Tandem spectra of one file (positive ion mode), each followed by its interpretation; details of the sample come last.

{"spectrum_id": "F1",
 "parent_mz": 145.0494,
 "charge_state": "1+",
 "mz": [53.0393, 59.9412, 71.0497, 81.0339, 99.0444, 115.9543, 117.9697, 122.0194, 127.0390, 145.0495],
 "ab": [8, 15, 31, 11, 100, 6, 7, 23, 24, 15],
 "annotation": ["C4H5+ loss of C2H4O4", "", "C4H7O+ loss of C2H2O3", "C5H5O+ loss of CH2O2 + H2O", "C5H7O2+ loss of CH2O2", "", "", "", "C6H7O3+ loss of H2O", "precursor"]}
Result: Composition C6H9O4+; not identified further. Eluted at 1.6 min.

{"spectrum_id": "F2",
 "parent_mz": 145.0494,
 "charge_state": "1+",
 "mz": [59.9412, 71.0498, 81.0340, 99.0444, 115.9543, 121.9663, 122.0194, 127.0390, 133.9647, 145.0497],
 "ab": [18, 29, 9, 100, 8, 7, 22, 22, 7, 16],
 "annotation": ["", "C4H7O+ loss of C2H2O3", "C5H5O+ loss of CH2O2 + H2O", "C5H7O2+ loss of CH2O2", "", "", "", "C6H7O3+ loss of H2O", "", "precursor"]}
Result: Composition C6H9O4+; not identified further. Eluted at 1.8 min.

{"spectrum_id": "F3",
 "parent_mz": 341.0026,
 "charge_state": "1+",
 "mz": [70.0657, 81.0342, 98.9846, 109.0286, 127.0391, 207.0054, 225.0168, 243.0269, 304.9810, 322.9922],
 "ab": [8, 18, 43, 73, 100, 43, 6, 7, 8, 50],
 "annotation": ["", "C5H5O+", "H4O4P+", "C6H5O2+", "C6H7O3+", "", "", "C6H12O8P+ loss of H3PO4", "", "C6H13O11P2+ loss of H2O"]}
Result: Ion C6H15O12P2+, likely [M+H]+ of C6H14O12P2; structure open. Eluted at 1.5 min.
Candidates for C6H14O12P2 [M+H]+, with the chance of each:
- 1,6-di-O-phosphono-fructose, O=C(COP(=O)(O)O)C(O)C(O)C(O)COP(=O)(O)O, p=0.16
- Fosfructose, O=P(O)(O)OCC1OC(O)(COP(=O)(O)O)C(O)C1O, p=0.14
- 1D-Myo-inositol 1,3-bisphosphate, O=P(O)(O)OC1C(O)C(O)C(O)C(OP(=O)(O)O)C1O, p=0.09
- Glucose-1,6-diphosphate, O=P(O)(O)OCC1OC(OP(=O)(O)O)C(O)C(O)C1O, p=0.07
- O=P(O)(O)OCC1OC(O)C(OP(=O)(O)O)C(O)C1O (in silico), p=0.04
- something else, p=0.50

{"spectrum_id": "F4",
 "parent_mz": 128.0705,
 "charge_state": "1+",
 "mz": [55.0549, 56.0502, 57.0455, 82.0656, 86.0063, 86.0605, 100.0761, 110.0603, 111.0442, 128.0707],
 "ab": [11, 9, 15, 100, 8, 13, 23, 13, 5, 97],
 "annotation": ["C4H7+ loss of C2H3NO2", "C3H6N+ loss of C3H4O2", "", "C5H8N+ loss of CH2O2", "", "C4H8NO+ loss of C2H2O", "C5H10NO+ loss of CO", "C6H8NO+ loss of H2O", "C6H7O2+ loss of NH3", "precursor"]}
Result: Composition C6H10NO2+; not identified further. Eluted at 1.8 min.

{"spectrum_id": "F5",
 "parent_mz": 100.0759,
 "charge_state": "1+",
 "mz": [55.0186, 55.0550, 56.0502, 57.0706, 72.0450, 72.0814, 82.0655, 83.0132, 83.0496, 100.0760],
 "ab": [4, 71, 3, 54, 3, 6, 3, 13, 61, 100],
 "annotation": ["C3H3O+ loss of C2H7N", "C4H7+ loss of CH3NO", "C3H6N+ loss of C2H4O", "C4H9+ loss of HNCO", "C3H6NO+ loss of C2H4", "C4H10N+ loss of CO", "C5H8N+ loss of H2O", "", "C5H7O+ loss of NH3", "precursor"]}
Result: Composition C5H10NO+; not identified further. Eluted at 2.7 min.

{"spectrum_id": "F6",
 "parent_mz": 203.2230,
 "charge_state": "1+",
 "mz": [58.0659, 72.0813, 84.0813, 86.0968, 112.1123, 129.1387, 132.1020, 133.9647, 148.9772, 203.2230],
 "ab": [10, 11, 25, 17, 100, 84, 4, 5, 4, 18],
 "annotation": ["C3H8N+", "C4H10N+", "C5H10N+", "", "", "C7H17N2+ (piece *CCCCNCCCN)", "", "", "", "precursor"]}
Result: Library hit: Spermine; C10H26N4; [M+H]+; C(CCN)NCCCCNCCCN. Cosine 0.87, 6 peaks. Eluted at 1.2 min.

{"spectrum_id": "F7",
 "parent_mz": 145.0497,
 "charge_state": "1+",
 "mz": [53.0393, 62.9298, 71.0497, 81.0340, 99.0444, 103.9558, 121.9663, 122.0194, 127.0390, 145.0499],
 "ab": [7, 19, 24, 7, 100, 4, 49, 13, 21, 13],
 "annotation": ["C4H5+ loss of C2H4O4", "", "C4H7O+ loss of C2H2O3", "C5H5O+ loss of CH2O2 + H2O", "C5H7O2+ loss of CH2O2", "", "", "", "C6H7O3+ loss of H2O", "precursor"]}
Result: Composition C6H9O4+; not identified further. Eluted at 2.4 min.

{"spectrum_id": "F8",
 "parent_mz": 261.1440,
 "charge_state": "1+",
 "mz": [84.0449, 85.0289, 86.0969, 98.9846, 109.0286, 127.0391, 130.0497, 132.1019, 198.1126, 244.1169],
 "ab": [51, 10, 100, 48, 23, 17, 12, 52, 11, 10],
 "annotation": ["C4H6NO+", "", "C5H12N+", "", "", "", "C5H8NO3+", "C6H14NO2+", "C10H16NO3+ loss of CH5NO2", ""]}
Result: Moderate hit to gamma-Glutamylleucine, CC(C)CC(N=C(O)CCC(N)C(=O)O)C(=O)O; C11H20N2O5 as [M+H]+. The formula is firmer than the structure. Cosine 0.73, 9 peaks. Eluted at 1.2 min.

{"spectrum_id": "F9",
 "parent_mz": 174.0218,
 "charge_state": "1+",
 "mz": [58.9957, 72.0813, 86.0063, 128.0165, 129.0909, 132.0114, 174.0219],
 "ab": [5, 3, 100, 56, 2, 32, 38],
 "annotation": ["C2H3S+", "", "C3H4NS+ loss of C3H4O3", "C5H6NOS+ loss of CH2O2", "", "C4H6NO2S+ loss of C2H2O", "precursor"]}
Result: Ion C6H8NO3S+, likely [M+H]+ of C6H7NO3S; structure open. Eluted at 1.5 min.
Candidates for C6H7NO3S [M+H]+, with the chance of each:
- CC(=O)C1=NC(C(=O)O)CS1 (in silico), p=0.21
- 7-oxo-4-thia-1-azabicyclo[3.2.0]heptane-2-carboxylic acid, O=C(O)C1CSC2CC(=O)N21, p=0.07
- something else, p=0.72

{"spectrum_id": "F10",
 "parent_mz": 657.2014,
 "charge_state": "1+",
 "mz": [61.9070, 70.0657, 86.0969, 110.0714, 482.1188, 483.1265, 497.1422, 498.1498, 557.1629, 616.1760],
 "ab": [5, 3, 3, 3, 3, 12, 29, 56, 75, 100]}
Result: Unknown. Eluted at 2.8 min.

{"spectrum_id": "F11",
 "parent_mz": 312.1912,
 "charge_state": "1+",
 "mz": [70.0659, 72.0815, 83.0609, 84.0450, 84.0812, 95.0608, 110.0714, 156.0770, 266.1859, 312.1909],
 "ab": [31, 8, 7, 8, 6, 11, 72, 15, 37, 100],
 "annotation": ["C4H8N+", "C4H10N+", "C4H7N2+", "C4H6NO+", "C5H10N+", "C5H7N2+", "C5H8N3+", "C6H10N3O2+", "C14H24N3O2+ loss of CH2O2", "precursor"]}
Result: Level 3: related to the [M+H]+ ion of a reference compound, CCCCCCCCC(=O)NC(Cc1c[nH]cn1)C(=O)O, with +O (+15.9949 Da). Ion C15H26N3O4+, neutral C15H25N3O4. Likely change: an extra oxygen (hydroxylated or oxidized form). The formula is firmer than the structure. Eluted at 1.4 min.

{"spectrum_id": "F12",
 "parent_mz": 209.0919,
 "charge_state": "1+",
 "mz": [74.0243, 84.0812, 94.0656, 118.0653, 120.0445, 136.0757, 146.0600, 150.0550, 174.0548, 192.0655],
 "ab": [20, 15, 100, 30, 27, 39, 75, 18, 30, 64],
 "annotation": ["C2H4NO2+", "", "C6H8N+", "C8H8N+ loss of C2H5NO3", "C7H6NO+ loss of C3H7NO2", "C8H10NO+ loss of C2H3NO2", "C9H8NO+ loss of CH5NO2", "C8H8NO2+ loss of C2H5NO", "C10H8NO2+ loss of H2O + NH3", "C10H10NO3+ loss of NH3"]}
Result: Formula C10H12N2O3, ion [M+H]+. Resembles Kynurenine (Nc1ccccc1C(=O)CC(N)C(=O)O) but not peak for peak; possibly an isomer. Eluted at 1.2 min.

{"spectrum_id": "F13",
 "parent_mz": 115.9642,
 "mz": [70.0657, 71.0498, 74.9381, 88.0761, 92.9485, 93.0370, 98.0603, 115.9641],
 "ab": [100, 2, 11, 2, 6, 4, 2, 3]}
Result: No annotation. Eluted at 1.9 min.

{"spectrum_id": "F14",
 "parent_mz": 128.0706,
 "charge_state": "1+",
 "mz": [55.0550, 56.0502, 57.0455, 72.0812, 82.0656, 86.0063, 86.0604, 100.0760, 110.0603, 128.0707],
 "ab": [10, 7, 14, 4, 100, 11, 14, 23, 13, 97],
 "annotation": ["C4H7+ loss of C2H3NO2", "C3H6N+ loss of C3H4O2", "", "", "C5H8N+ loss of CH2O2", "", "C4H8NO+ loss of C2H2O", "C5H10NO+ loss of CO", "C6H8NO+ loss of H2O", "precursor"]}
Result: Composition C6H10NO2+; not identified further. Eluted at 1.2 min.

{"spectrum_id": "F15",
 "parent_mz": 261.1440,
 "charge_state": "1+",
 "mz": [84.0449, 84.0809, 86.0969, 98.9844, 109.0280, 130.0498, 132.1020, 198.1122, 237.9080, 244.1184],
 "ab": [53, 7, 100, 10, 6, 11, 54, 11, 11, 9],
 "annotation": ["C4H6NO+", "", "C5H12N+", "", "", "C5H8NO3+", "C6H14NO2+", "C10H16NO3+ loss of CH5NO2", "", "C11H18NO5+ loss of NH3"]}
Result: [M+H]+ of gamma-Glutamylleucine (C11H20N2O5); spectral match. CC(C)CC(N=C(O)CCC(N)C(=O)O)C(=O)O No standard was run, so an isomer is possible. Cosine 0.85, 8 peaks. Eluted at 1.5 min.

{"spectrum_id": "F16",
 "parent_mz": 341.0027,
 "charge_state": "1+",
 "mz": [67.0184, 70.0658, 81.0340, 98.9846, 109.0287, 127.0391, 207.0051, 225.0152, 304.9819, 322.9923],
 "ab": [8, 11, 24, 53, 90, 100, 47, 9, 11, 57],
 "annotation": ["C4H3O+", "", "C5H5O+", "H4O4P+", "C6H5O2+", "C6H7O3+", "", "", "C6H11O10P2+ loss of 2 H2O", "C6H13O11P2+ loss of H2O"]}
Result: Level 2: Fosfructose | C6H14O12P2 | [M+H]+ | O=P(O)(O)OCC1OC(O)(COP(=O)(O)O)C(O)C1O Isomers are not excluded. Eluted at 1.2 min.

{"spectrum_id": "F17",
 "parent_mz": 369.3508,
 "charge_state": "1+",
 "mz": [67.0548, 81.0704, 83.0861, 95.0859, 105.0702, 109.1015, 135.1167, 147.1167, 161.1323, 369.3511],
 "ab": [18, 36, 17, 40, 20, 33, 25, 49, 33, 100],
 "annotation": ["C5H7+", "C6H9+", "C6H11+", "C7H11+", "C8H9+", "C8H13+", "C10H15+", "C11H15+", "C12H17+", "precursor"]}
Result: Level 4: C27H45+. Eluted at 1.7 min.

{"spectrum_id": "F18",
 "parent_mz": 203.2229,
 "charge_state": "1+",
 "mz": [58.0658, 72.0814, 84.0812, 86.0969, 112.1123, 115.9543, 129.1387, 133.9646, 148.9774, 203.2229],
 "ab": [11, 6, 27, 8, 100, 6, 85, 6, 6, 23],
 "annotation": ["C3H8N+", "C4H10N+", "C5H10N+", "", "", "", "C7H17N2+ (piece *CCCCNCCCN)", "", "", "precursor"]}
Result: Putatively Spermine (C10H26N4, [M+H]+): NCCCNCCCCNCCCN. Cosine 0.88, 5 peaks. Eluted at 1.6 min.

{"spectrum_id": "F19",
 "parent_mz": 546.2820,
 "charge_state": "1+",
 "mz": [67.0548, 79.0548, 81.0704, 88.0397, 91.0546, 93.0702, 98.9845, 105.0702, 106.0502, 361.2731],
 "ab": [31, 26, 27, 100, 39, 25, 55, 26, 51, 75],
 "annotation": ["C5H7+", "C6H7+", "C6H9+", "C3H6NO2+", "C7H7+", "C7H9+", "H4O4P+", "C8H9+", "C3H8NO3+", "C23H37O3+"]}
Result: [M+H]+ of LPS 20:4, C26H44NO9P. Eluted at 2.6 min.

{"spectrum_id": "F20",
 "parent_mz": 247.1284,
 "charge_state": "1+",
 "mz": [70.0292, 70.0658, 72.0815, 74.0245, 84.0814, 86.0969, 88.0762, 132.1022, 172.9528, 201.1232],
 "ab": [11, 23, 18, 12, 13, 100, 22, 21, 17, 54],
 "annotation": ["C3H4NO+", "C4H8N+", "C4H10N+", "C2H4NO2+", "C5H10N+", "C5H12N+", "C4H10NO+", "C6H14NO2+", "", "C9H17N2O3+ loss of CH2O2"]}
Result: Ion C10H19N2O5+, likely [M+H]+ of C10H18N2O5; structure open. Eluted at 1.2 min.
Candidates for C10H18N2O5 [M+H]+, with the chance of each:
- Asp-Ile, CCC(C)C(NC(=O)C(N)CC(=O)O)C(=O)O, p=0.14
- beta-Aspartylleucine, CC(C)CC(NC(=O)CC(N)C(=O)O)C(=O)O, p=0.10
- Leu-Asp, CC(C)CC(N)C(=O)NC(CC(=O)O)C(=O)O, p=0.07
- aspartylleucine, CC(C)CC(NC(=O)C(N)CC(=O)O)C(=O)O, p=0.05
- CCC(C)C(N)C(=O)OC(=O)CC(N)C(=O)O, p=0.04
- something else, p=0.60

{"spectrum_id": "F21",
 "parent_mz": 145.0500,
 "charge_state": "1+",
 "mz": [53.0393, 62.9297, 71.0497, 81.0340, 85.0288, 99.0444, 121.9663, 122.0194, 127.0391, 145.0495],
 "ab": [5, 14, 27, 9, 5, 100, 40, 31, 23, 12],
 "annotation": ["C4H5+ loss of C2H4O4", "", "C4H7O+ loss of C2H2O3", "C5H5O+ loss of CH2O2 + H2O", "C4H5O2+ loss of C2H4O2", "C5H7O2+ loss of CH2O2", "", "", "C6H7O3+ loss of H2O", "precursor"]}
Result: Composition C6H9O4+; not identified further. Eluted at 2.1 min.

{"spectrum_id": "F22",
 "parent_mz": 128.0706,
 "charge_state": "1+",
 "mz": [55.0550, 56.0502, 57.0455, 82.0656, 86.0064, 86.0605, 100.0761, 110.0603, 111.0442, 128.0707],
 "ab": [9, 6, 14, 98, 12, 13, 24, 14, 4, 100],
 "annotation": ["C4H7+ loss of C2H3NO2", "C3H6N+ loss of C3H4O2", "", "C5H8N+ loss of CH2O2", "", "C4H8NO+ loss of C2H2O", "C5H10NO+ loss of CO", "C6H8NO+ loss of H2O", "", "precursor"]}
Result: Composition C6H10NO2+; not identified further. Eluted at 1.4 min.

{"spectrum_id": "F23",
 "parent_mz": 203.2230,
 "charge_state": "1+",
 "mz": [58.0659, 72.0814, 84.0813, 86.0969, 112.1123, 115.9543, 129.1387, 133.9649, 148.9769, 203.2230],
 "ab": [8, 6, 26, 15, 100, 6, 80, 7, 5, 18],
 "annotation": ["C3H8N+", "C4H10N+", "C5H10N+", "", "", "", "C7H17N2+ (piece *CCCCNCCCN)", "", "", "precursor"]}
Result: Level 2: Spermine | C10H26N4 | [M+H]+ | NCCCNCCCCNCCCN. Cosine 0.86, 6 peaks. Eluted at 2.0 min.

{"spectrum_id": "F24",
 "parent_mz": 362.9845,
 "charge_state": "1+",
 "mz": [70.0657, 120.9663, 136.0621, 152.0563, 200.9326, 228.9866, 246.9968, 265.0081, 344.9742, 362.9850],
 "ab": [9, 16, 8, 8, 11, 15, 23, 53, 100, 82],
 "annotation": ["", "", "", "", "H4NaO7P2+", "", "", "C6H11NaO8P+ loss of H3PO4", "C6H12NaO11P2+ loss of H2O", "precursor"]}
Result: Ion C6H14NaO12P2+, likely [M+Na]+ of C6H14O12P2; structure open. This ion alone may not settle the call. Eluted at 1.6 min.

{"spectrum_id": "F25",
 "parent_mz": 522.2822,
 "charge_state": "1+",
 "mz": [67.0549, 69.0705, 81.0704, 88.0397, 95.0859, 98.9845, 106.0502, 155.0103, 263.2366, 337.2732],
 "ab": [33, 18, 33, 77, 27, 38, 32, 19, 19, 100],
 "annotation": ["C5H7+", "C5H9+", "C6H9+", "C3H6NO2+", "C7H11+", "H4O4P+", "C3H8NO3+", "C3H8O5P+", "C18H31O+", "C21H37O3+"]}
Result: Ion C24H45NO9P+, likely [M+H]+ of C24H44NO9P; structure open. Eluted at 2.7 min.

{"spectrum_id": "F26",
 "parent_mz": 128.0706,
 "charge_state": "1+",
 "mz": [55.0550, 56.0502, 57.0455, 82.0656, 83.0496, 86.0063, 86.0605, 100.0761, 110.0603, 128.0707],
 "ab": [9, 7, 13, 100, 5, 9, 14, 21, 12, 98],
 "annotation": ["C4H7+ loss of C2H3NO2", "C3H6N+ loss of C3H4O2", "", "C5H8N+ loss of CH2O2", "C5H7O+ loss of CH3NO", "", "C4H8NO+ loss of C2H2O", "C5H10NO+ loss of CO", "C6H8NO+ loss of H2O", "precursor"]}
Result: Composition C6H10NO2+; not identified further. Eluted at 1.6 min.

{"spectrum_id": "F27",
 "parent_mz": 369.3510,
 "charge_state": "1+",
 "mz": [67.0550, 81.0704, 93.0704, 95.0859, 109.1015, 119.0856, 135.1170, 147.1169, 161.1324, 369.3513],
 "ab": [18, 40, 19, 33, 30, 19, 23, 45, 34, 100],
 "annotation": ["C5H7+", "C6H9+", "C7H9+", "C7H11+", "C8H13+", "C9H11+", "C10H15+", "C11H15+", "C12H17+", "precursor"]}
Result: Formula only (level 4): ion C27H45+; adduct uncertain. Eluted at 1.5 min.

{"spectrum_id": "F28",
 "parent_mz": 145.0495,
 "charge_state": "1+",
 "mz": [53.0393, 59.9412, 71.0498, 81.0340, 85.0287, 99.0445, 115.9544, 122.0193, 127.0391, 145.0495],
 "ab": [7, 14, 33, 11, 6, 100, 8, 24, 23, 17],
 "annotation": ["C4H5+ loss of C2H4O4", "", "C4H7O+ loss of C2H2O3", "C5H5O+ loss of CH2O2 + H2O", "C4H5O2+ loss of C2H4O2", "C5H7O2+ loss of CH2O2", "", "", "C6H7O3+ loss of H2O", "precursor"]}
Result: Composition C6H9O4+; not identified further. Eluted at 1.9 min.

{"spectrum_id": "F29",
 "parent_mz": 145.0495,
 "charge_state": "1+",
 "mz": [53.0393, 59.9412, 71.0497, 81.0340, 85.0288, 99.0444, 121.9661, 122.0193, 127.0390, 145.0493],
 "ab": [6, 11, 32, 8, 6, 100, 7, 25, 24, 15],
 "annotation": ["C4H5+ loss of C2H4O4", "", "C4H7O+ loss of C2H2O3", "C5H5O+ loss of CH2O2 + H2O", "C4H5O2+ loss of C2H4O2", "C5H7O2+ loss of CH2O2", "", "", "C6H7O3+ loss of H2O", "precursor"]}
Result: Composition C6H9O4+; not identified further. Eluted at 1.3 min.

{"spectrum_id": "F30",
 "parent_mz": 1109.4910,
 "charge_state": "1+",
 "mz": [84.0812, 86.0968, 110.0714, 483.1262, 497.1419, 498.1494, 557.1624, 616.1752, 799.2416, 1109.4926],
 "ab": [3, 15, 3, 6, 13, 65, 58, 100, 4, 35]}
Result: No annotation. Eluted at 2.8 min.

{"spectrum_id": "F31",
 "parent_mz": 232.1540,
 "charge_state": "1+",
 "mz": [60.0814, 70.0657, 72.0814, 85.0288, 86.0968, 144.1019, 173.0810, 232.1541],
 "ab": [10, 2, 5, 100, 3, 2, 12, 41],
 "annotation": ["C3H10N+", "", "", "C4H5O2+", "", "C7H14NO2+ loss of C4H8O2", "C8H13O4+ loss of C3H9N", "precursor"]}
Result: CAR 4:0, C11H22NO4, [M]+ (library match). The spectrum gives chain length, not branching or attachment site. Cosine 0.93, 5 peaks. Eluted at 1.2 min.

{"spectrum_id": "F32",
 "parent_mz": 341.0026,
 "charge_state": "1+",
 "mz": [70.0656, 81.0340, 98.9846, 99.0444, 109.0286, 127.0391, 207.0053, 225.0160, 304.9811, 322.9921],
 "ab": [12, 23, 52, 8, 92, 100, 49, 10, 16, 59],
 "annotation": ["", "C5H5O+", "H4O4P+", "C5H7O2+", "C6H5O2+", "C6H7O3+", "", "", "", ""]}
Result: Level 2: Fosfructose | C6H14O12P2 | [M+H]+ | O=P(O)(O)OCC1OC(O)(COP(=O)(O)O)C(O)C1O Regioisomers cannot be ruled out by MS2. Eluted at 1.4 min.

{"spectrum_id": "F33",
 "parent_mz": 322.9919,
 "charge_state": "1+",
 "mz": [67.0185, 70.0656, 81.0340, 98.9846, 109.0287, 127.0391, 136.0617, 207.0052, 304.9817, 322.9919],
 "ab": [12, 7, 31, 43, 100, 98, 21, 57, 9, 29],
 "annotation": ["", "", "C5H5O+", "H4O4P+", "C6H5O2+", "C6H7O3+", "", "", "C6H11O10P2+ loss of H2O", "precursor"]}
Result: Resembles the [M+H]+ spectrum of Inositol 3,4-bisphosphate (O=P(O)(O)OC1C(O)C(O)C(O)C(O)C1OP(=O)(O)O, m/z 341.0033); the precursor differs by -H2O. Ion formula C6H13O11P2+. The link is tentative. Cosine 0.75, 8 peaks. Eluted at 1.2 min.

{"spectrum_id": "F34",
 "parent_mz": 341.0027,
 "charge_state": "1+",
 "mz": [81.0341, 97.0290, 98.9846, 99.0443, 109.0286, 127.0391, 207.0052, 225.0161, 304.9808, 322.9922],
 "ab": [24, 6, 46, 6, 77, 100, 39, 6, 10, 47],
 "annotation": ["C5H5O+", "C5H5O2+", "H4O4P+", "C5H7O2+", "C6H5O2+", "C6H7O3+", "", "", "", "C6H13O11P2+ loss of H2O"]}
Result: Ion C6H15O12P2+, likely [M+H]+ of C6H14O12P2; structure open. Eluted at 1.8 min.
Candidates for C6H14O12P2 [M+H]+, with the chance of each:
- 1,6-di-O-phosphono-fructose, O=C(COP(=O)(O)O)C(O)C(O)C(O)COP(=O)(O)O, p=0.16
- Fosfructose, O=P(O)(O)OCC1OC(O)(COP(=O)(O)O)C(O)C1O, p=0.14
- 1D-Myo-inositol 1,3-bisphosphate, O=P(O)(O)OC1C(O)C(O)C(O)C(OP(=O)(O)O)C1O, p=0.09
- Glucose-1,6-diphosphate, O=P(O)(O)OCC1OC(OP(=O)(O)O)C(O)C(O)C1O, p=0.07
- O=P(O)(O)OCC1OC(O)C(OP(=O)(O)O)C(O)C1O (in silico), p=0.04
- something else, p=0.50

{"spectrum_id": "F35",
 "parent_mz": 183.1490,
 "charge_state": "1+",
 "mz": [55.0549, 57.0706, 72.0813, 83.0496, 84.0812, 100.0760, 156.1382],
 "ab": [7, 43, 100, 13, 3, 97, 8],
 "annotation": ["C4H7+", "C4H9+", "C4H10N+", "C5H7O+", "", "C5H10NO+ loss of C5H9N", "C9H18NO+ loss of HCN"]}
Result: Composition C10H19N2O+; not identified further. Eluted at 2.5 min.

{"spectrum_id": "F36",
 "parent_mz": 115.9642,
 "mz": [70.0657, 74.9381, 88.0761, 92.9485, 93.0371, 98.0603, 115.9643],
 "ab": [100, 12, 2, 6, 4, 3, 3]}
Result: No annotation. Eluted at 1.7 min.

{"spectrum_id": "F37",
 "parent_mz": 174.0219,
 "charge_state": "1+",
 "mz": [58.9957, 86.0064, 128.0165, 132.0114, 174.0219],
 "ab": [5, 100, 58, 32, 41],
 "annotation": ["C2H3S+", "C3H4NS+ loss of C3H4O3", "C5H6NOS+ loss of CH2O2", "C4H6NO2S+ loss of C2H2O", "precursor"]}
Result: Composition C6H8NO3S+; not identified further. May be an in-source fragment. Eluted at 1.3 min.

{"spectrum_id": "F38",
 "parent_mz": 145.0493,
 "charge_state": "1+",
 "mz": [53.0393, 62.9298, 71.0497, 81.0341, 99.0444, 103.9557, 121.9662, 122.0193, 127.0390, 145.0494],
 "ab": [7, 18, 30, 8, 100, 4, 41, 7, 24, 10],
 "annotation": ["C4H5+ loss of C2H4O4", "", "C4H7O+ loss of C2H2O3", "C5H5O+ loss of CH2O2 + H2O", "C5H7O2+ loss of CH2O2", "", "", "", "C6H7O3+ loss of H2O", "precursor"]}
Result: Composition C6H9O4+; not identified further. Eluted at 2.6 min.

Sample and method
Organism or sample type: Golden Syrian hamster
Acquired on: Q Exactive Plus
Material: spleen
Treatment: antibiotics
Health: uninfected
Method: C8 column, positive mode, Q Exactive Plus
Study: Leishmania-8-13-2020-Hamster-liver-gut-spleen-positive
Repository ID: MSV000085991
